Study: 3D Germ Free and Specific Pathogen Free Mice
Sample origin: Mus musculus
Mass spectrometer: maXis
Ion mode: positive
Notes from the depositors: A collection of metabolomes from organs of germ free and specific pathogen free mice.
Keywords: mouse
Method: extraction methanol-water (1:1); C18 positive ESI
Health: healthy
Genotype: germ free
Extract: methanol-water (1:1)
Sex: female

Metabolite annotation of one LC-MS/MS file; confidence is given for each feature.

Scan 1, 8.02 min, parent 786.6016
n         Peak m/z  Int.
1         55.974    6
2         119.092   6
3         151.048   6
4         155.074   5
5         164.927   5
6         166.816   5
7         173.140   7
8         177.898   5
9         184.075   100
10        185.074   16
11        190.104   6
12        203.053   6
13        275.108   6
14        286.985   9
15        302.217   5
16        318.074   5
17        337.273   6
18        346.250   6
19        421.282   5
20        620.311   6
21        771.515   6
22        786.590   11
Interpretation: The ion is C44H85NO8P+. Class: Glycerophospholipids.
Peak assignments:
- 346.250 C18H37NO3P+
- 337.273 C21H37O3+
- 318.074 C12H17NO7P+
- 275.108 C19H15O2+

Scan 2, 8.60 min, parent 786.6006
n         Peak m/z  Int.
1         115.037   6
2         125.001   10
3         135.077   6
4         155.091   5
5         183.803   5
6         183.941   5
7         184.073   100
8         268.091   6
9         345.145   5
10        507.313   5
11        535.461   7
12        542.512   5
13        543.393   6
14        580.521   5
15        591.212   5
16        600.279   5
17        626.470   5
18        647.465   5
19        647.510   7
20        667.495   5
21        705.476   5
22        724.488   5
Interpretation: Level 3: PC 36:2 | C44H84NO8P | [M+H]+.
Peak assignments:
- 647.465 C35H68O8P+
- 542.512 C33H68NO4+
- 345.145 C16H26O6P+

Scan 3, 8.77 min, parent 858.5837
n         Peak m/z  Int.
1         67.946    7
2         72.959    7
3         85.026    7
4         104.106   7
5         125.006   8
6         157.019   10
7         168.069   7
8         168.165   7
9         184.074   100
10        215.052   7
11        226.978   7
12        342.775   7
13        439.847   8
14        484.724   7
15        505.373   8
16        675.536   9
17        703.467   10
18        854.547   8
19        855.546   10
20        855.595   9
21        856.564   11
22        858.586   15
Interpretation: The ion is C46H85NO11P+. Class: Glycerophospholipids.
Peak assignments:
- 858.586 C46H85NO11P+ precursor
- 505.373 C27H53O8+
- 104.106 C5H14NO+

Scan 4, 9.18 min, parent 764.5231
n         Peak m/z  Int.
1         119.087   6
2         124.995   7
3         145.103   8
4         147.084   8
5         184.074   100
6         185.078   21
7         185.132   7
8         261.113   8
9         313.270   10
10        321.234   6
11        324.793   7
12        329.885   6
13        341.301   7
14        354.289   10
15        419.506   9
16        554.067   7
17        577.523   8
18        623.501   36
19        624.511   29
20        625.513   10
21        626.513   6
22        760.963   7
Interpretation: The ion is C43H75NO8P+. Class: Glycerophospholipids.
Peak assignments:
- 624.511 C37H71NO4P+
- 354.289 C25H38O+•
- 261.113 C15H17O4+
- 185.132 C14H17+

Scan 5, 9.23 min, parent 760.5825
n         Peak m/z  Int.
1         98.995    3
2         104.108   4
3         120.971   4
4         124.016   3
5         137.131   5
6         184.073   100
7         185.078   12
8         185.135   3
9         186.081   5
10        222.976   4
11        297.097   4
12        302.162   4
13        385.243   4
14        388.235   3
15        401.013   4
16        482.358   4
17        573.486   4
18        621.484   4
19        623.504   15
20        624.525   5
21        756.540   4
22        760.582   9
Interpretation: [M+H]+ of PC 34:1, C42H82NO8P (rule-based lipid annotation).

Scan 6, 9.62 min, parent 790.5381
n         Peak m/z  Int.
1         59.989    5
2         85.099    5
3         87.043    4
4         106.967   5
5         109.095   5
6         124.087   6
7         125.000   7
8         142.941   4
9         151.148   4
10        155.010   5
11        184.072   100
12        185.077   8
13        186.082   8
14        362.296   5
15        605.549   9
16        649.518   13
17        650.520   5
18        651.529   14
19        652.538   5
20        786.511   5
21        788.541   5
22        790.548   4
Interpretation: The ion is C45H77NO8P+. Class: Glycerophospholipids.
Peak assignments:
- 649.518 C43H69O4+
- 605.549 C39H73O4+
- 155.010 C3H8O5P+
- 151.148 C11H19+
- 125.000 C2H6O4P+
- 87.043 C4H7O2+

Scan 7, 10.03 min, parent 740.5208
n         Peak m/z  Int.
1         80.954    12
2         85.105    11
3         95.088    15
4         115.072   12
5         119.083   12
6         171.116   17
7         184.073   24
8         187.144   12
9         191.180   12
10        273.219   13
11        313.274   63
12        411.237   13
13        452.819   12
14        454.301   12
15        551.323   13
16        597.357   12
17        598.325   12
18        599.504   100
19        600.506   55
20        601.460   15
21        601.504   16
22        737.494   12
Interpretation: The ion is C41H75NO8P+. Class: Glycerophospholipids.
Peak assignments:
- 601.460 C34H66O6P+
- 599.504 C39H67O4+
- 597.357 C32H54O8P+
- 313.274 C19H37O3+
- 191.180 C14H23+
- 171.116 C13H15+

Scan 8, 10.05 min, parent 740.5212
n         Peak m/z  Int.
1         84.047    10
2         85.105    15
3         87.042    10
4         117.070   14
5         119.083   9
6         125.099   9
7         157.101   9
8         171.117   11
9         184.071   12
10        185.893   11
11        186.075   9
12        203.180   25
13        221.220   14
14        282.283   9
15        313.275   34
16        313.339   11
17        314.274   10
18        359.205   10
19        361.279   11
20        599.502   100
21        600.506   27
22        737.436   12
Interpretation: The ion is C41H75NO8P+. Class: Glycerophospholipids.
Peak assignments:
- 599.502 C39H67O4+
- 313.275 C19H37O3+
- 203.180 C15H23+
- 171.117 C13H15+
- 157.101 C12H13+
- 117.070 C9H9+
